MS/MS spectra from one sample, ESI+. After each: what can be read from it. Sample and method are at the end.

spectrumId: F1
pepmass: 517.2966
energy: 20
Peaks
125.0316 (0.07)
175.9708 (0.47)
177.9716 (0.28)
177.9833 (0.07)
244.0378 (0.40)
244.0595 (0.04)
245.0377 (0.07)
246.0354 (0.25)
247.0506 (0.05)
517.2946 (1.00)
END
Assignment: No annotation. Elutes at 6.2 min.

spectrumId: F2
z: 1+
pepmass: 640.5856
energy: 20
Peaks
339.2714 (0.31)
339.2870 (0.95) C21H39O3+
340.2794 (0.14)
340.2949 (0.15)
341.3034 (1.00) C21H41O3+
342.3039 (0.15)
343.3136 (0.08)
605.5521 (0.78) C39H73O4+
606.5503 (0.35) C38H72NO4+
607.5576 (0.11)
END
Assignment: Ion formula C39H78NO5+; adduct and structure open. Elutes at 6.2 min.

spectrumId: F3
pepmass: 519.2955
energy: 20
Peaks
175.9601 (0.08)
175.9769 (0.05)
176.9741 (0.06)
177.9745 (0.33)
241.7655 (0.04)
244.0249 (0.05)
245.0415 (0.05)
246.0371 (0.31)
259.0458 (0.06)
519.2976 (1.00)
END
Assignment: Unassigned. Elutes at 6.1 min.

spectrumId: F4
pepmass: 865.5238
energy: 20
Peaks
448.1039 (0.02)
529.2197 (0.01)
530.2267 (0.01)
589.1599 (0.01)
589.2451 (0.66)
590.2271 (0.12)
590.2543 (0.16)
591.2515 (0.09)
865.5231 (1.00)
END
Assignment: Unknown. Elutes at 6.0 min.

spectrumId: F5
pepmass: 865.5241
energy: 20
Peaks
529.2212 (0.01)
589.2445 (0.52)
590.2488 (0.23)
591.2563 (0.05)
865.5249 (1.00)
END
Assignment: Unknown. Elutes at 6.0 min.

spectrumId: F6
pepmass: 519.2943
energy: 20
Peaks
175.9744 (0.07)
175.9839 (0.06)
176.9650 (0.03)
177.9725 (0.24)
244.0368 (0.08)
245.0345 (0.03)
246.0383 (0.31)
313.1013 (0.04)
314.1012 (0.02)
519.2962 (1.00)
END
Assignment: No annotation. Elutes at 6.1 min.

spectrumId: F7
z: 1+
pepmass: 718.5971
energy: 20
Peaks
109.1028 (0.05)
123.1166 (0.05) C9H15+
149.1398 (0.09)
263.2313 (0.07)
421.3309 (1.00) C26H45O4+
422.3340 (0.25)
599.5031 (0.34) C39H67O4+
600.5096 (0.28)
601.5255 (0.05)
610.3141 (0.05)
END
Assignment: Ion C44H80NO6+, likely [M+NH4]+ of C44H76O6; structure open. Elutes at 6.2 min.

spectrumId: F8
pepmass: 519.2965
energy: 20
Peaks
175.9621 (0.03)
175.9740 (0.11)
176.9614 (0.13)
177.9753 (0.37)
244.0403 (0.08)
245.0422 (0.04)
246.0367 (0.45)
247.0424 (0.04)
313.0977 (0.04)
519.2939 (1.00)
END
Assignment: No confident match or formula. Elutes at 6.1 min.

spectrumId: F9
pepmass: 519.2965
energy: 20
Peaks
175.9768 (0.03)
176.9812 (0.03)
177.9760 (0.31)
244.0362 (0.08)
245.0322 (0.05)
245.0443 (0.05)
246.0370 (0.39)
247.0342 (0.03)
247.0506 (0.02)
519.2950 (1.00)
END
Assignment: Not annotated. Elutes at 6.1 min.

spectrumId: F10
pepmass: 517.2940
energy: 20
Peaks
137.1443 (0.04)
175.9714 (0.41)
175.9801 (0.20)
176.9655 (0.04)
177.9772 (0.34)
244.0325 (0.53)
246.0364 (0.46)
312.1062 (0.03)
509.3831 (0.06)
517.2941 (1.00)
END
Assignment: No annotation. Elutes at 6.2 min.

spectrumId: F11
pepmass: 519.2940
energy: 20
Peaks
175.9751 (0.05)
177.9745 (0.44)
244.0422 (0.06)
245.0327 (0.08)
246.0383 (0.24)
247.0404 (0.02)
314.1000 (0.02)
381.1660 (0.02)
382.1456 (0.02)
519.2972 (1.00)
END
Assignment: Not annotated. Elutes at 6.0 min.

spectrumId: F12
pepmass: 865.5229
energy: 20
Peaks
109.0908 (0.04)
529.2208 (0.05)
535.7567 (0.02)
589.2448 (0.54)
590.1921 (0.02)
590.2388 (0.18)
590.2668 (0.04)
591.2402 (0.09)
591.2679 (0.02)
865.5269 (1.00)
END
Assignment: No annotation. Elutes at 6.1 min.

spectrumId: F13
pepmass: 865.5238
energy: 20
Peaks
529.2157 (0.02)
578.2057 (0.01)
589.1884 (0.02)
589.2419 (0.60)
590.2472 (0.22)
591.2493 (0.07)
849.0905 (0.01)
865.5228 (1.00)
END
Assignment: Unassigned. Elutes at 6.0 min.

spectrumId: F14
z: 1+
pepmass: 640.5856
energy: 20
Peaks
121.0980 (0.09)
339.2868 (0.77) C21H39O3+
340.2984 (0.09) C24H38N+
341.3046 (0.85) C21H41O3+
342.3080 (0.11)
342.3306 (0.10)
605.5486 (1.00) C39H73O4+
606.5374 (0.35)
606.5631 (0.35)
607.5519 (0.13)
END
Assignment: [M+NH4]+ of DG 18:0_18:1, C39H74O5 (rule-based lipid annotation). Elutes at 6.2 min.

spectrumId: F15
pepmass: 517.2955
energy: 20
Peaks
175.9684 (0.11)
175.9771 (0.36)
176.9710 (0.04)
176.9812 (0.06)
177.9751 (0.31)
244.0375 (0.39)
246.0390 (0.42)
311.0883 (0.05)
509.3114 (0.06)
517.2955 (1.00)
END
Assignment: Unassigned. Elutes at 6.1 min.

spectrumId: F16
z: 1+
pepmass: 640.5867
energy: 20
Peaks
109.1008 (0.05) C8H13+
121.1013 (0.05) C9H13+
135.1153 (0.04)
339.2876 (0.86) C21H39O3+
340.2915 (0.21)
341.3039 (1.00) C21H41O3+
342.3068 (0.17)
605.5499 (0.63) C39H73O4+
606.5521 (0.29)
607.5472 (0.06)
END
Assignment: [M+NH4]+ of DG 18:0_18:1, C39H74O5 (rule-based lipid annotation). Elutes at 6.1 min.

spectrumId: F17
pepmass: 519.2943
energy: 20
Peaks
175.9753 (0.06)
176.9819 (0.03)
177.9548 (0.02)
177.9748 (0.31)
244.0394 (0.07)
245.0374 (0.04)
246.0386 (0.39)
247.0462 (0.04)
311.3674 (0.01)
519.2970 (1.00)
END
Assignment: Unassigned. Elutes at 6.1 min.

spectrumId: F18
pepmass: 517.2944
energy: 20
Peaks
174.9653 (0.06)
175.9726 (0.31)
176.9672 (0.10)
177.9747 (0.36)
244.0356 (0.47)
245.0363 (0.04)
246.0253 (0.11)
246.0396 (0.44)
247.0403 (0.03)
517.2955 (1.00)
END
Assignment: Not annotated. Elutes at 6.1 min.

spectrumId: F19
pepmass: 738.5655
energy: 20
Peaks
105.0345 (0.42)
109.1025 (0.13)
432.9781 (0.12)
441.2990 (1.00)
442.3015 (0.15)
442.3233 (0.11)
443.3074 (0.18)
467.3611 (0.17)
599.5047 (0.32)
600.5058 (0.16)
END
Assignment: No annotation. Elutes at 6.0 min.

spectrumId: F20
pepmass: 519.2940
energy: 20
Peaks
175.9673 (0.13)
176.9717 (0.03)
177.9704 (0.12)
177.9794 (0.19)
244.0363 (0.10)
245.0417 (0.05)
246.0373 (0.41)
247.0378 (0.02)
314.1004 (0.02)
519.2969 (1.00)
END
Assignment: Unassigned. Elutes at 6.0 min.

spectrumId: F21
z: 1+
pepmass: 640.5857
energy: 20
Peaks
123.1201 (0.07)
339.2852 (0.36)
340.3113 (0.11) C25H40+•
341.2999 (0.16)
342.3150 (0.08) C24H40N+
605.5519 (1.00) C39H73O4+
605.5803 (0.39)
606.5450 (0.51) C38H72NO4+
606.5750 (0.13)
607.5447 (0.11)
END
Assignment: Ion formula C39H78NO5+; adduct and structure open. Elutes at 6.2 min.

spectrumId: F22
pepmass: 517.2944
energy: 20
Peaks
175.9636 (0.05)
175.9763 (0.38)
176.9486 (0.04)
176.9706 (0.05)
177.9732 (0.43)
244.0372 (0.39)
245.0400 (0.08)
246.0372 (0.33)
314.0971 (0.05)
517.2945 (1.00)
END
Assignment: No confident match or formula. Elutes at 6.1 min.

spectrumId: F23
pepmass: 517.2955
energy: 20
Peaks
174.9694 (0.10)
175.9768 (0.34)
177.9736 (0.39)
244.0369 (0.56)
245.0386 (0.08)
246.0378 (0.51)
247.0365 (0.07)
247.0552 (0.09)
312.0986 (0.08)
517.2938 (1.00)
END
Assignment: Unassigned. Elutes at 6.1 min.

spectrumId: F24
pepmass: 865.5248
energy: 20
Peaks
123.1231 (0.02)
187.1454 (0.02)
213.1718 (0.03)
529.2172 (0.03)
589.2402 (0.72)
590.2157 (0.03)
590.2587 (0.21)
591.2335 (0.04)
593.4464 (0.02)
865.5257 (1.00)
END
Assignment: Unknown. Elutes at 6.0 min.

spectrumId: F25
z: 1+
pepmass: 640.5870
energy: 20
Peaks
109.1023 (0.08) C8H13+
111.1176 (0.03)
123.1188 (0.04)
339.2880 (0.85) C21H39O3+
340.2892 (0.22)
341.3028 (1.00) C21H41O3+
342.3071 (0.22)
605.5474 (0.73) C39H73O4+
606.5499 (0.33)
607.5699 (0.06)
END
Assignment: Ion formula C39H78NO5+; adduct and structure open. Likely class: Glycerolipids. Elutes at 6.1 min.

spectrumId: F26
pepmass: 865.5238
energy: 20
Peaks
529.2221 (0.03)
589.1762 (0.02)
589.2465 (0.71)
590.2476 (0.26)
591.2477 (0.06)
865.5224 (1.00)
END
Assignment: No annotation. Elutes at 6.0 min.

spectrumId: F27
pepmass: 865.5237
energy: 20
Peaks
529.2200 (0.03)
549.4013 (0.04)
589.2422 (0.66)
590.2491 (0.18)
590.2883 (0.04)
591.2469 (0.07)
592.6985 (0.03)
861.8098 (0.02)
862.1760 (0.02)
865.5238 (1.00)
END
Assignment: Not annotated. Elutes at 6.0 min.

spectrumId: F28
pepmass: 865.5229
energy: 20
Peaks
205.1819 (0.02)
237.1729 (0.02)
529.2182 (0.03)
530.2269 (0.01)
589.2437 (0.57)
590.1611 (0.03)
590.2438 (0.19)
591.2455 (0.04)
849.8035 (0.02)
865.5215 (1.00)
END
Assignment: Unknown. Elutes at 6.1 min.

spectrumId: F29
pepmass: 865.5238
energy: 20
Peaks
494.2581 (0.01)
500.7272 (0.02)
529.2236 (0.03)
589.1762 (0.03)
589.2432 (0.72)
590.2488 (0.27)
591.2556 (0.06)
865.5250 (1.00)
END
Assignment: No annotation. Elutes at 6.0 min.

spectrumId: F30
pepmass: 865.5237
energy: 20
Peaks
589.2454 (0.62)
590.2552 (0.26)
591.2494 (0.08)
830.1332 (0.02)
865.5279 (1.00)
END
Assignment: No confident match or formula. Elutes at 6.0 min.

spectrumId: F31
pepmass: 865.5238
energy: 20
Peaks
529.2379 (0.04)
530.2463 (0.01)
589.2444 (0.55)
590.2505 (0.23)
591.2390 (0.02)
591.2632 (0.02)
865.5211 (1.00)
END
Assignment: Not annotated. Elutes at 6.0 min.

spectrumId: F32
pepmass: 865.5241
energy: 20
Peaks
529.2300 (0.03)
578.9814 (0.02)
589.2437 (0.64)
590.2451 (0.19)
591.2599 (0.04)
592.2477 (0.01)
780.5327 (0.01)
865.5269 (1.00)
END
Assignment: No annotation. Elutes at 6.0 min.

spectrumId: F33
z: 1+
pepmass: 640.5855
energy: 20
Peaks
109.1005 (0.08) C8H13+
121.1006 (0.06) C9H13+
135.1159 (0.05) C10H15+
339.2868 (1.00) C21H39O3+
340.2872 (0.29)
341.3039 (0.96) C21H41O3+
342.3078 (0.24)
605.5490 (0.71) C39H73O4+
606.5521 (0.34)
607.5514 (0.06)
END
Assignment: Ion formula C39H78NO5+; adduct and structure open. Elutes at 6.1 min.

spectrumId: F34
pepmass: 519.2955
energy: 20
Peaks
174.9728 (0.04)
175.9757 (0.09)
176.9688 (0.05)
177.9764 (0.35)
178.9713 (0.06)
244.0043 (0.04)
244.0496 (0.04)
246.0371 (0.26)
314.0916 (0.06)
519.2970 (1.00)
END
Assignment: No confident match or formula. Elutes at 6.1 min.

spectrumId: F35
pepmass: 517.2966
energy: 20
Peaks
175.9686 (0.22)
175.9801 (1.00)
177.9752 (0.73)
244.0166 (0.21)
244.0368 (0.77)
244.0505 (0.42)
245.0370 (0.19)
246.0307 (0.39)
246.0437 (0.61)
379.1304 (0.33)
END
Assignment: Not annotated. Elutes at 6.2 min.

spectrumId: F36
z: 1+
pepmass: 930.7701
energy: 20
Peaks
277.2142 (0.45) C18H29O2+
491.3683 (0.57) C37H47+
599.5063 (0.33) C39H67O4+
601.5099 (0.72) C38H67NO4+•
613.4907 (1.00)
615.4949 (0.72) C39H67O5+
616.4946 (0.33) C38H66NO5+
617.5029 (0.44)
771.6055 (0.60) C47H81NO7+•
895.7424 (0.49) C57H99O7+
END
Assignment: Ion formula C57H104NO8+; adduct and structure open. Elutes at 6.2 min.

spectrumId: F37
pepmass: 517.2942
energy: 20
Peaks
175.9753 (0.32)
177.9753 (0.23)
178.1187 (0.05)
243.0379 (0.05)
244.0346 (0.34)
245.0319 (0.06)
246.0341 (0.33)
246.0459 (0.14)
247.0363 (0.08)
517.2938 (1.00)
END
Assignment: No confident match or formula. Elutes at 6.1 min.

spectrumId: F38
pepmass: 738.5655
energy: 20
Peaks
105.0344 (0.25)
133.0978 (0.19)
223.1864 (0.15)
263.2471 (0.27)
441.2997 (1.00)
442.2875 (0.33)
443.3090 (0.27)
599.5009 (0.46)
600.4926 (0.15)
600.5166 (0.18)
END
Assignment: No confident match or formula. Elutes at 6.0 min.

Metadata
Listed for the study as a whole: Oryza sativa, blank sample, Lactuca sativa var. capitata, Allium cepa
Acquired on: Waters Xevo G2 Q-Tof
Sample metadata: tissue: seed; organism: Cucurbita maxima
Title: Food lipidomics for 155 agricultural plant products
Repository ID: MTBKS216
